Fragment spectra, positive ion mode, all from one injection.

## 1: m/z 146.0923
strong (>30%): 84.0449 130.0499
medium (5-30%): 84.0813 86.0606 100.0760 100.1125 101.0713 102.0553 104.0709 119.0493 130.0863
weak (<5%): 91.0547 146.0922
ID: C5H12N3O2+; most likely C5H11N3O2 as [M+H]+. No structure assigned. Retention 0.3 min.
Possible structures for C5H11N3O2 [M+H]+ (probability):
- 4-guanidinobutanoic acid, NC(N)=NCCCC(=O)O (37%)
- something else (63%)
Assigned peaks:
- 146.0922 C5H12N3O2+ precursor
- 104.0709 C4H10NO2+ (CH2N2 lost)
- 102.0553 C4H8NO2+ (CH4N2 lost)
- 101.0713 C4H9N2O+ (CH3NO lost)
- 86.0606 C4H8NO+ (CH4N2O lost)
- 84.0449 C4H6NO+ (CH6N2O lost)

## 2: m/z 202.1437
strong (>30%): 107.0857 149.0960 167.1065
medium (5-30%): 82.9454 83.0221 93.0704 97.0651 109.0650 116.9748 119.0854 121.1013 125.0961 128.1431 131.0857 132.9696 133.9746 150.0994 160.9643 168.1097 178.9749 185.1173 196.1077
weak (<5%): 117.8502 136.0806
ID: C10H20NO3+; most likely C10H16O3 as [M+NH4]+. No structure assigned. Retention 2.8 min.
Possible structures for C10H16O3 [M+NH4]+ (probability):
- 7-hydroxy-2,7-dimethyl-3-oxabicyclo[4.2.1]nonan-4-one, CC1OC(=O)CC2CC1CC2(C)O (9%)
- CC1(O)CCC2CC(=O)OC2(C)C1 (9%)
- CC(=O)CCCCC1CCC(=O)O1 (in silico) (9%)
- something else (73%)
Assigned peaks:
- 185.1173 C10H17O3+ (NH3 lost)
- 167.1065 C10H15O2+ (H2O + NH3 lost)
- 149.0960 C10H13O+ (2 H2O + NH3 lost)
- 131.0857 C10H11+ (H9NO3 lost)
- 125.0961 C8H13O+ (C2H7NO2 lost)
- 121.1013 C9H13+ (CH7NO3 lost)
- 119.0854 C9H11+ (CH9NO3 lost)
- 109.0650 C7H9O+ (C3H11NO2 lost)
- 107.0857 C8H11+ (C2H9NO3 lost)
- 97.0651 C6H9O+
- 93.0704 C7H9+

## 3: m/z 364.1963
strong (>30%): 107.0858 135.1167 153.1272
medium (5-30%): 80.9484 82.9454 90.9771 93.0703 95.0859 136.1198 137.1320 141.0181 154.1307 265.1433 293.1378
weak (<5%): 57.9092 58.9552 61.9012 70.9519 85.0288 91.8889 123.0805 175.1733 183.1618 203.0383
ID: C16H30NO8+; most likely C16H26O8 as [M+NH4]+. No structure assigned. Retention 3.0 min.
Assigned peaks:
- 293.1378 C16H21O5+ (H9NO3 lost)
- 265.1433 C15H21O4+ (CH9NO4 lost)
- 153.1272 C10H17O+
- 141.0181 C6H5O4+
- 137.1320 C10H17+
- 135.1167 C10H15+
- 123.0805 C8H11O+
- 107.0858 C8H11+
- 95.0859 C7H11+
- 93.0703 C7H9+
- 85.0288 C4H5O2+

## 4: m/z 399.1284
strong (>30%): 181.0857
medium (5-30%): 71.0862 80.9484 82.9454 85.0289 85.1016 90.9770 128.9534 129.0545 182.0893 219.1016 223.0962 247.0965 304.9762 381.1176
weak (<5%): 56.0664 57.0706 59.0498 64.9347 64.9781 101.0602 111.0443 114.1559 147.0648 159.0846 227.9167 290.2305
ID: The ion is C18H23O10+. Retention 3.4 min.
Assigned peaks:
- 381.1176 C18H21O9+ (H2O lost)
- 247.0965 C14H15O4+
- 223.0962 C12H15O4+
- 219.1016 C13H15O3+
- 181.0857 C10H13O3+
- 147.0648 C6H11O4+
- 129.0545 C6H9O3+
- 111.0443 C6H7O2+
- 101.0602 C5H9O2+
- 85.1016 C6H13+
- 85.0289 C4H5O2+
- 71.0862 C5H11+

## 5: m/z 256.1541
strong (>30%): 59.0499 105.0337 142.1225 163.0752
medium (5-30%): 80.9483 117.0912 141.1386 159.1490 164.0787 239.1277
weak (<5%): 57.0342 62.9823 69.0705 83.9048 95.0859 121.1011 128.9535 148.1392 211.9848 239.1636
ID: The ion is C13H22NO4+. Retention 3.9 min.
Assigned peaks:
- 239.1277 C13H19O4+ (NH3 lost)
- 163.0752 C10H11O2+ (C3H11NO2 lost)
- 117.0912 C6H13O2+
- 105.0337 C7H5O+
- 59.0499 C3H7O+

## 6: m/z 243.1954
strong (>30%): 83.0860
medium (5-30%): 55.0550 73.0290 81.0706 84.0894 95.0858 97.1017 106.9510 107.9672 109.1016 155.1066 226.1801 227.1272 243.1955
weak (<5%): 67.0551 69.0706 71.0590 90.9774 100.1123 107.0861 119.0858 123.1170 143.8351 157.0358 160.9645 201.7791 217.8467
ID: C14H27O3+; most likely C14H26O3 as [M+H]+. No structure assigned. Retention 4.8 min.
Possible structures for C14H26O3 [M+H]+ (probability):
- 11-hydroxyundecyl prop-2-enoate, C=CC(=O)OCCCCCCCCCCCO (10%)
- something else (90%)
Assigned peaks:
- 243.1955 C14H27O3+ precursor
- 155.1066 C9H15O2+ (C5H12O lost)
- 109.1016 C8H13+
- 97.1017 C7H13+
- 95.0858 C7H11+
- 83.0860 C6H11+
- 81.0706 C6H9+
- 73.0290 C3H5O2+
- 69.0706 C5H9+
- 55.0550 C4H7+

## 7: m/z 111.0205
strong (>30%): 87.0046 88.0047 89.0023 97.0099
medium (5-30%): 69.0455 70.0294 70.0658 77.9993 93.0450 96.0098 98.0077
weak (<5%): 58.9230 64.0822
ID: No annotation. Retention 6.7 min.

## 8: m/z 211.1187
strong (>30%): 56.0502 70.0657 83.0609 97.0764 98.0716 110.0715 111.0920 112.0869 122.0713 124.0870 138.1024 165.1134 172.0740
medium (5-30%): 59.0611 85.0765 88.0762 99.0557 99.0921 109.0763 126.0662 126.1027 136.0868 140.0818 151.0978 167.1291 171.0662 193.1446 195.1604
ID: The ion is C9H15N4O2+. This ion alone may not settle the call. Retention 7.6 min.
Assigned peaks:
- 167.1291 C8H15N4+ (CO2 lost)
- 165.1134 C8H13N4+ (CH2O2 lost)
- 151.0978 C7H11N4+ (C2H4O2 lost)
- 140.0818 C6H10N3O+ (C3H5NO lost)
- 138.1024 C7H12N3+ (C2H3NO2 lost)
- 136.0868 C7H10N3+ (C2H5NO2 lost)
- 126.1027 C6H12N3+ (C3H3NO2 lost)
- 126.0662 C5H8N3O+ (C4H7NO lost)
- 124.0870 C6H10N3+ (C3H5NO2 lost)
- 122.0713 C6H8N3+ (C3H7NO2 lost)
- 112.0869 C5H10N3+ (C4H5NO2 lost)
- 111.0920 C6H11N2+
- 110.0715 C5H8N3+
- 109.0763 C6H9N2+
- 99.0921 C5H11N2+
- 99.0557 C4H7N2O+
- 98.0716 C4H8N3+
- 97.0764 C5H9N2+
- 88.0762 C4H10NO+
- 85.0765 C4H9N2+
- 83.0609 C4H7N2+
- 70.0657 C4H8N+
- 59.0611 C2H7N2+
- 56.0502 C3H6N+

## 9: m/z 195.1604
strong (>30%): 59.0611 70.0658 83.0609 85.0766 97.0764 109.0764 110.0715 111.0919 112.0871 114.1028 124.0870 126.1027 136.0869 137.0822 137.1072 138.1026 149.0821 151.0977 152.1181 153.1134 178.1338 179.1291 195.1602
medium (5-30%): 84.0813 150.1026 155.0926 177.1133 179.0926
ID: Ion formula probably C10H19N4+. Retention 7.8 min.
Assigned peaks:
- 195.1602 C10H19N4+ precursor
- 179.1291 C9H15N4+ (CH4 lost)
- 178.1338 C10H16N3+ (NH3 lost)
- 153.1134 C7H13N4+ (C3H6 lost)
- 152.1181 C8H14N3+ (C2H5N lost)
- 151.0977 C7H11N4+ (C3H8 lost)
- 150.1026 C8H12N3+ (C2H7N lost)
- 138.1026 C7H12N3+ (C3H7N lost)
- 137.1072 C8H13N2+ (C2H6N2 lost)
- 137.0822 C6H9N4+ (C4H10 lost)
- 136.0869 C7H10N3+ (C3H9N lost)
- 126.1027 C6H12N3+ (C4H7N lost)
- 124.0870 C6H10N3+ (C4H9N lost)
- 114.1028 C5H12N3+ (C5H7N lost)
- 112.0871 C5H10N3+ (C5H9N lost)
- 111.0919 C6H11N2+ (C4H8N2 lost)
- 110.0715 C5H8N3+ (C5H11N lost)
- 109.0764 C6H9N2+ (C4H10N2 lost)
- 97.0764 C5H9N2+ (C5H10N2 lost)
- 85.0766 C4H9N2+
- 84.0813 C5H10N+
- 83.0609 C4H7N2+
- 70.0658 C4H8N+
- 59.0611 C2H7N2+

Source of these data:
Species: Homo sapiens
Instrument: Q Exactive
Study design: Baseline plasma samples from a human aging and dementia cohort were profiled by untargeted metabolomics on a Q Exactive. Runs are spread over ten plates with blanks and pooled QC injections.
This injection: material: blood plasma
Study: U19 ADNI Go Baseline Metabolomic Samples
Tags: plasma
